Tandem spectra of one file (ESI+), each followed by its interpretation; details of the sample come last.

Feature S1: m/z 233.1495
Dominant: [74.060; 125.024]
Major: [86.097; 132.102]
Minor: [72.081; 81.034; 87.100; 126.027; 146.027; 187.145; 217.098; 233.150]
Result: C10H21N2O4+; most likely C10H20N2O4 as [M+H]+. No structure assigned. Likely class: Carboxylic acids and derivatives. Estimated probability 0.97. Eluted at 0.7 min.
Assigned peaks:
- m/z 72.081 C4H10N+ (C6H11NO4 lost)
- m/z 74.060 C3H8NO+ (C7H13NO3 lost)
- m/z 81.034 C5H5O+ (C5H16N2O3 lost)
- m/z 86.097 C5H12N+ (C5H9NO4 lost)
- m/z 125.024 C6H5O3+ (C4H16N2O lost)
- m/z 132.102 C6H14NO2+ (C4H7NO2 lost)
- m/z 187.145 C9H19N2O2+ (CH2O2 lost)
- m/z 233.150 precursor

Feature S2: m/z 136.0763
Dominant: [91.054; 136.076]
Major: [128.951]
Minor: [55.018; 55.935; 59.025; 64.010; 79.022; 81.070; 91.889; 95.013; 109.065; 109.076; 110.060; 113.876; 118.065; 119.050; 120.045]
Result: The ion is C8H10NO+. Estimated probability 1.00. Eluted at 1.4 min.
Assigned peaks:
- m/z 55.018 C3H3O+ (C5H7N lost)
- m/z 81.070 C6H9+ (C2HNO lost)
- m/z 91.054 C7H7+ (CH3NO lost)
- m/z 109.065 C7H9O+ (HCN lost)
- m/z 110.060 C6H8NO+ (C2H2 lost)
- m/z 118.065 C8H8N+ (H2O lost)
- m/z 119.050 C8H7O+ (NH3 lost)
- m/z 120.045 C7H6NO+ (CH4 lost)
- m/z 136.076 precursor

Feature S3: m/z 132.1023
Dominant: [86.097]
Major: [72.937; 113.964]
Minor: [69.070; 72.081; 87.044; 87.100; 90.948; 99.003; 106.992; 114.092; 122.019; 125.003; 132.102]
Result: C6H14NO2+; most likely C6H13NO2 as [M+H]+. No structure assigned. Estimated probability 0.99. Eluted at 1.9 min.
Chance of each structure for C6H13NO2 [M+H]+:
- 0.29 Leucine, CC(C)CC(N)C(=O)O
- 0.12 Isoleucine, CCC(C)C(N)C(=O)O
- 0.05 Norleucine, CCCCC(N)C(=O)O
- 0.54 none of these
Assigned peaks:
- m/z 69.070 C5H9+ (CH5NO2 lost)
- m/z 72.081 C4H10N+ (C2H4O2 lost)
- m/z 86.097 C5H12N+ (CH2O2 lost)
- m/z 87.044 C4H7O2+ (C2H7N lost)
- m/z 114.092 C6H12NO+ (H2O lost)
- m/z 132.102 precursor

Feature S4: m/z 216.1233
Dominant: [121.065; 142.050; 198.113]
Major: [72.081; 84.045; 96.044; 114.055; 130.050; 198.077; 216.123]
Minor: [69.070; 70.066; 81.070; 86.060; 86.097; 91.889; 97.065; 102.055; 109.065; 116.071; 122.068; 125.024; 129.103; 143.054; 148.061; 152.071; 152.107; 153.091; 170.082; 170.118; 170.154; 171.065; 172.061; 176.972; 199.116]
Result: C10H18NO4+; most likely C10H17NO4 as [M+H]+. No structure assigned. Estimated probability 0.96. Eluted at 0.9 min.
Chance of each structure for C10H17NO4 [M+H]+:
- 0.42 CC(C)(O)CCN1C(=O)CCC1C(=O)O
- 0.58 none of these
Assigned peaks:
- m/z 69.070 C5H9+ (C5H9NO4 lost)
- m/z 70.066 C4H8N+ (C6H10O4 lost)
- m/z 72.081 C4H10N+ (C6H8O4 lost)
- m/z 81.070 C6H9+ (C4H9NO4 lost)
- m/z 84.045 C4H6NO+ (C6H12O3 lost)
- m/z 86.060 C4H8NO+ (C6H10O3 lost)
- m/z 86.097 C5H12N+ (C5H6O4 lost)
- m/z 96.044 C5H6NO+ (C5H12O3 lost)
- m/z 97.065 C6H9O+ (C4H9NO3 lost)
- m/z 102.055 C4H8NO2+ (C6H10O2 lost)
- m/z 109.065 C7H9O+ (C3H9NO3 lost)
- m/z 114.055 C5H8NO2+ (C5H10O2 lost)
- m/z 116.071 C5H10NO2+ (C5H8O2 lost)
- m/z 121.065 C8H9O+ (C2H9NO3 lost)
- m/z 130.050 C5H8NO3+ (C5H10O lost)
- m/z 142.050 C6H8NO3+ (C4H10O lost)
- m/z 148.061 C5H10NO4+ (C5H8 lost)
- m/z 152.071 C8H10NO2+ (C2H8O2 lost)
- m/z 152.107 C9H14NO+ (CH2O2 + H2O lost)
- m/z 153.091 C9H13O2+ (CH5NO2 lost)
- m/z 170.082 C8H12NO3+ (C2H6O lost)
- m/z 170.118 C9H16NO2+ (CH2O2 lost)
- m/z 171.065 C8H11O4+ (C2H7N lost)
- m/z 172.061 C7H10NO4+ (C3H8 lost)
- m/z 198.113 C10H16NO3+ (H2O lost)
- m/z 216.123 precursor

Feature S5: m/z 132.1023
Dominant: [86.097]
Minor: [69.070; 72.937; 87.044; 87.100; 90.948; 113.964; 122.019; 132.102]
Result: The ion is C6H14NO2+. Likely class: Carboxylic acids and derivatives. Possibly formed in the source. Estimated probability 1.00. Eluted at 0.8 min.
Assigned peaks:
- m/z 69.070 C5H9+ (CH5NO2 lost)
- m/z 86.097 C5H12N+ (CH2O2 lost)
- m/z 87.044 C4H7O2+ (C2H7N lost)
- m/z 132.102 precursor

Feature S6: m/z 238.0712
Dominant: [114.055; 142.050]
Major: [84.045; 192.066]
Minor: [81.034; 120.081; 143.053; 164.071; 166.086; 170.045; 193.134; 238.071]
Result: The ion is C11H12NO5+. Likely class: Carboxylic acids and derivatives. Estimated probability 1.00. Eluted at 1.0 min.
Assigned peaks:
- m/z 81.034 C5H5O+ (C6H7NO4 lost)
- m/z 84.045 C4H6NO+ (C7H6O4 lost)
- m/z 114.055 C5H8NO2+ (C6H4O3 lost)
- m/z 120.081 C8H10N+ (C3H2O5 lost)
- m/z 142.050 C6H8NO3+ (C5H4O2 lost)
- m/z 164.071 C9H10NO2+ (C2H2O3 lost)
- m/z 166.086 C9H12NO2+ (C2O3 lost)
- m/z 170.045 C7H8NO4+ (C4H4O lost)
- m/z 192.066 C10H10NO3+ (CH2O2 lost)
- m/z 238.071 precursor

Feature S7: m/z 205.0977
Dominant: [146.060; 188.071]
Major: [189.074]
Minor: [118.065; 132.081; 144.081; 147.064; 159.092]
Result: [M+H]+ of Tryptophan (C11H12N2O2); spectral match. NC(Cc1c[nH]c2ccccc12)C(=O)O The isomer O=C(O)CNCc1c[nH]c2ccccc12 fits about as well. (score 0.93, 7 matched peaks). Eluted at 0.9 min.
Assigned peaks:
- m/z 118.065 C8H8N+ (C3H5NO2 lost)
- m/z 132.081 C9H10N+ (C2H3NO2 lost)
- m/z 144.081 C10H10N+ (CH3NO2 lost)
- m/z 146.060 C9H8NO+ (C2H5NO lost)
- m/z 159.092 C10H11N2+ (CH2O2 lost)
- m/z 188.071 C11H10NO2+ (NH3 lost)

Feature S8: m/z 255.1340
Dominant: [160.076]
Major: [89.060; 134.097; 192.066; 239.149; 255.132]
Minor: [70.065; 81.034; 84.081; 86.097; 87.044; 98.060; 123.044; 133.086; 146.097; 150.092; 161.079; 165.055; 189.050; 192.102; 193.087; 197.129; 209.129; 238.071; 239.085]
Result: Tentative composition C12H19N2O4+. Estimated probability 0.56. Eluted at 0.9 min.
Assigned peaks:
- m/z 70.065 C4H8N+ (C8H11NO4 lost)
- m/z 81.034 C5H5O+ (C7H14N2O3 lost)
- m/z 84.081 C5H10N+ (C7H9NO4 lost)
- m/z 86.097 C5H12N+ (C7H7NO4 lost)
- m/z 87.044 C4H7O2+ (C8H12N2O2 lost)
- m/z 89.060 C4H9O2+ (C8H10N2O2 lost)
- m/z 98.060 C5H8NO+ (C7H11NO3 lost)
- m/z 123.044 C7H7O2+ (C5H12N2O2 lost)
- m/z 133.086 C6H13O3+ (C6H6N2O lost)
- m/z 134.097 C9H12N+ (C3H7NO4 lost)
- m/z 146.097 C10H12N+ (C2H7NO4 lost)
- m/z 150.092 C9H12NO+ (C3H7NO3 lost)
- m/z 160.076 C10H10NO+ (C2H9NO3 lost)
- m/z 165.055 C9H9O3+ (C3H10N2O lost)
- m/z 192.066 C10H10NO3+ (C2H9NO lost)
- m/z 192.102 C11H14NO2+ (CH5NO2 lost)
- m/z 197.129 C10H17N2O2+ (C2H2O2 lost)
- m/z 209.129 C11H17N2O2+ (CH2O2 lost)
- m/z 255.132 precursor

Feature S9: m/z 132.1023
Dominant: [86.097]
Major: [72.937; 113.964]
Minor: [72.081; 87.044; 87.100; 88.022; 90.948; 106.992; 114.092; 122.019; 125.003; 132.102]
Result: C6H14NO2+; most likely C6H13NO2 as [M+H]+. No structure assigned. Likely class: Carboxylic acids and derivatives. Estimated probability 0.99. Eluted at 1.7 min.
Chance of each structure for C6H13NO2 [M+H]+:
- 0.29 Leucine, CC(C)CC(N)C(=O)O
- 0.12 Isoleucine, CCC(C)C(N)C(=O)O
- 0.05 Norleucine, CCCCC(N)C(=O)O
- 0.54 none of these
Assigned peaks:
- m/z 72.081 C4H10N+ (C2H4O2 lost)
- m/z 86.097 C5H12N+ (CH2O2 lost)
- m/z 87.044 C4H7O2+ (C2H7N lost)
- m/z 114.092 C6H12NO+ (H2O lost)
- m/z 132.102 precursor

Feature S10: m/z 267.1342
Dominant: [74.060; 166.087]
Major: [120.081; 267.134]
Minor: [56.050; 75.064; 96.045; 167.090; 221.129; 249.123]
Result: Putatively H-Thr-Phe-OH (C13H18N2O4, [M+H]+): CC(O)C(N)C(=O)NC(Cc1ccccc1)C(=O)O. Eluted at 1.0 min.
Assigned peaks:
- m/z 56.050 C3H6N+
- m/z 74.060 C3H8NO+ (C10H11NO3 lost)
- m/z 120.081 C8H10N+ phenylalanine immonium
- m/z 166.087 C9H12NO2+ (C4H7NO2 lost)
- m/z 221.129 C12H17N2O2+ (CH2O2 lost)
- m/z 249.123 C13H17N2O3+ (H2O lost)
- m/z 267.134 precursor

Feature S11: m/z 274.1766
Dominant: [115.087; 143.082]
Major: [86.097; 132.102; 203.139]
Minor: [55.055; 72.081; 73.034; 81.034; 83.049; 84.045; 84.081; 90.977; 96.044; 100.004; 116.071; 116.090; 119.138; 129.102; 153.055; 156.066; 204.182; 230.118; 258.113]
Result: C12H24N3O4+; most likely C12H23N3O4 as [M+H]+. No structure assigned. Estimated probability 0.95. Eluted at 0.9 min.
Assigned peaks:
- m/z 55.055 C4H7+
- m/z 72.081 C4H10N+
- m/z 81.034 C5H5O+ (C7H19N3O3 lost)
- m/z 83.049 C5H7O+ (C7H17N3O3 lost)
- m/z 84.045 C4H6NO+ (C8H18N2O3 lost)
- m/z 84.081 C5H10N+ (C7H14N2O4 lost)
- m/z 86.097 C5H12N+ (C7H12N2O4 lost)
- m/z 96.044 C5H6NO+ (C7H18N2O3 lost)
- m/z 100.004 C3H2NO3+ (C9H22N2O lost)
- m/z 115.087 C5H11N2O+ (C7H13NO3 lost)
- m/z 116.071 C5H10NO2+ (C7H14N2O2 lost)
- m/z 129.102 C6H13N2O+ (C6H11NO3 lost)
- m/z 132.102 C6H14NO2+ (C6H10N2O2 lost)
- m/z 143.082 C6H11N2O2+ (C6H13NO2 lost)
- m/z 156.066 C7H10NO3+ (C5H14N2O lost)
- m/z 203.139 C9H19N2O3+ (C3H5NO lost)

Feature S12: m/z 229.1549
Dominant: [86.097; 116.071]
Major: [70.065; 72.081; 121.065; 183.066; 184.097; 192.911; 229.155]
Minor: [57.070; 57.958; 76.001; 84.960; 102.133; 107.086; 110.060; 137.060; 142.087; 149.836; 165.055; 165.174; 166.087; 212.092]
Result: C11H21N2O3+; most likely C11H20N2O3 as [M+H]+. No structure assigned. Likely class: Carboxylic acids and derivatives. Estimated probability 0.92. Eluted at 1.4 min.
Chance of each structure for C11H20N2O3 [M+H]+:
- 0.13 Leucylproline, CC(C)CC(N)C(=O)N1CCCC1C(=O)O
- 0.87 none of these
Assigned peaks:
- m/z 57.070 C4H9+ (C7H12N2O3 lost)
- m/z 70.065 C4H8N+ (C7H13NO3 lost)
- m/z 72.081 C4H10N+ (C7H11NO3 lost)
- m/z 86.097 C5H12N+ (C6H9NO3 lost)
- m/z 107.086 C8H11+ (C3H10N2O3 lost)
- m/z 110.060 C6H8NO+ (C5H13NO2 lost)
- m/z 116.071 C5H10NO2+ (C6H11NO lost)
- m/z 121.065 C8H9O+ (C3H12N2O2 lost)
- m/z 137.060 C8H9O2+ (C3H12N2O lost)
- m/z 142.087 C7H12NO2+ (C4H9NO lost)
- m/z 166.087 C9H12NO2+ (C2H9NO lost)
- m/z 184.097 C9H14NO3+ (C2H7N lost)
- m/z 229.155 precursor

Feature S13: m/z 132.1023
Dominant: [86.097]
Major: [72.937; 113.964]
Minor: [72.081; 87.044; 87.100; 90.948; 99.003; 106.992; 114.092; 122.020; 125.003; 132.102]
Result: C6H14NO2+; most likely C6H13NO2 as [M+H]+. No structure assigned. Likely class: Carboxylic acids and derivatives. Estimated probability 0.99. Eluted at 1.5 min.
Chance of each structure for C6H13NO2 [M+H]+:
- 0.29 Leucine, CC(C)CC(N)C(=O)O
- 0.12 Isoleucine, CCC(C)C(N)C(=O)O
- 0.05 Norleucine, CCCCC(N)C(=O)O
- 0.54 none of these
Assigned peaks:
- m/z 72.081 C4H10N+ (C2H4O2 lost)
- m/z 86.097 C5H12N+ (CH2O2 lost)
- m/z 87.044 C4H7O2+ (C2H7N lost)
- m/z 114.092 C6H12NO+ (H2O lost)
- m/z 132.102 precursor

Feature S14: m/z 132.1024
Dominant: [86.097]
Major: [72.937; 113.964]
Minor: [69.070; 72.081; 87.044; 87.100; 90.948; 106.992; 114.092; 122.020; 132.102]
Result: C6H14NO2+; most likely C6H13NO2 as [M+H]+. No structure assigned. Estimated probability 0.99. Eluted at 1.3 min.
Chance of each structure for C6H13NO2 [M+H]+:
- 0.29 Leucine, CC(C)CC(N)C(=O)O
- 0.12 Isoleucine, CCC(C)C(N)C(=O)O
- 0.05 Norleucine, CCCCC(N)C(=O)O
- 0.54 none of these
Assigned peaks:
- m/z 69.070 C5H9+ (CH5NO2 lost)
- m/z 72.081 C4H10N+ (C2H4O2 lost)
- m/z 86.097 C5H12N+ (CH2O2 lost)
- m/z 87.044 C4H7O2+ (C2H7N lost)
- m/z 114.092 C6H12NO+ (H2O lost)
- m/z 132.102 precursor

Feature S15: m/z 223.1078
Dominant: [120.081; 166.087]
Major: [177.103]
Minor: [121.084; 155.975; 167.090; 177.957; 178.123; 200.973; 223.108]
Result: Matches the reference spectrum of Glycyl-L-phenylalanine. Formula C11H14N2O3, ion [M+H]+, structure NCC(=O)NC(Cc1ccccc1)C(=O)O. Class: Carboxylic acids and derivatives. Eluted at 0.9 min.
Assigned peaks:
- m/z 120.081 C8H10N+ phenylalanine immonium
- m/z 166.087 C9H12NO2+ (C2H3NO lost)
- m/z 177.103 C10H13N2O+ (CH2O2 lost)
- m/z 223.108 precursor

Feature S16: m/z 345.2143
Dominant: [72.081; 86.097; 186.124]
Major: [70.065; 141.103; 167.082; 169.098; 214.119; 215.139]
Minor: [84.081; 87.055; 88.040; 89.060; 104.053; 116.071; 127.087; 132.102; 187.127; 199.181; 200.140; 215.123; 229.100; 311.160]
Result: C15H29N4O5+; most likely C15H28N4O5 as [M+H]+. No structure assigned. Estimated probability 0.97. Eluted at 1.9 min.
Assigned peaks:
- m/z 70.065 C4H8N+
- m/z 72.081 C4H10N+
- m/z 84.081 C5H10N+
- m/z 86.097 C5H12N+
- m/z 87.055 C3H7N2O+
- m/z 88.040 C3H6NO2+
- m/z 89.060 C4H9O2+
- m/z 116.071 C5H10NO2+
- m/z 127.087 C6H11N2O+
- m/z 132.102 C6H14NO2+
- m/z 141.103 C7H13N2O+
- m/z 167.082 C8H11N2O2+ (C7H18N2O3 lost)
- m/z 169.098 C8H13N2O2+ (C7H16N2O3 lost)
- m/z 186.124 C8H16N3O2+ (C7H13NO3 lost)
- m/z 199.181 C11H23N2O+ (C4H6N2O4 lost)
- m/z 200.140 C9H18N3O2+ (C6H11NO3 lost)
- m/z 214.119 C9H16N3O3+ (C6H13NO2 lost)
- m/z 215.139 C10H19N2O3+ (C5H10N2O2 lost)

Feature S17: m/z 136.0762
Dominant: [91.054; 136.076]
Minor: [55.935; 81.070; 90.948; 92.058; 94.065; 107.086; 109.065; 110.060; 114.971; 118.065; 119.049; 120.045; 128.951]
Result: The ion is C8H10NO+. Estimated probability 1.00. Eluted at 1.8 min.
Assigned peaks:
- m/z 81.070 C6H9+ (C2HNO lost)
- m/z 91.054 C7H7+ (CH3NO lost)
- m/z 94.065 C6H8N+ (C2H2O lost)
- m/z 109.065 C7H9O+ (HCN lost)
- m/z 110.060 C6H8NO+ (C2H2 lost)
- m/z 118.065 C8H8N+ (H2O lost)
- m/z 119.049 C8H7O+ (NH3 lost)
- m/z 120.045 C7H6NO+ (CH4 lost)
- m/z 136.076 precursor

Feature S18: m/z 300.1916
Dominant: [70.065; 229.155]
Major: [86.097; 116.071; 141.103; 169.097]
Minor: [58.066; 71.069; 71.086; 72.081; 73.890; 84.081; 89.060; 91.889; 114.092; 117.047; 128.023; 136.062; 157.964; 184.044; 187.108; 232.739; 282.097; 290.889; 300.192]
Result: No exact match. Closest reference: diprotin A, CCC(C)C(N)C(=O)N1CCCC1C(=O)NC(C(=O)O)C(C)CC ([M+H]+ 342.2387), shifted by -42.0470 (-C3H6). Likely C14H25N3O4, observed as [M+H]+. The link is tentative. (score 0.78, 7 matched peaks). Eluted at 1.0 min.
Assigned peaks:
- m/z 70.065 C4H8N+
- m/z 72.081 C4H10N+
- m/z 84.081 C5H10N+
- m/z 86.097 C5H12N+
- m/z 116.071 C5H10NO2+ (C9H16N2O2 lost)
- m/z 141.103 C7H13N2O+ (C7H13NO3 lost)
- m/z 169.097 C8H13N2O2+ (C6H13NO2 lost)
- m/z 187.108 C8H15N2O3+ (C6H11NO lost)
- m/z 229.155 C11H21N2O3+ (C3H5NO lost)
- m/z 300.192 precursor

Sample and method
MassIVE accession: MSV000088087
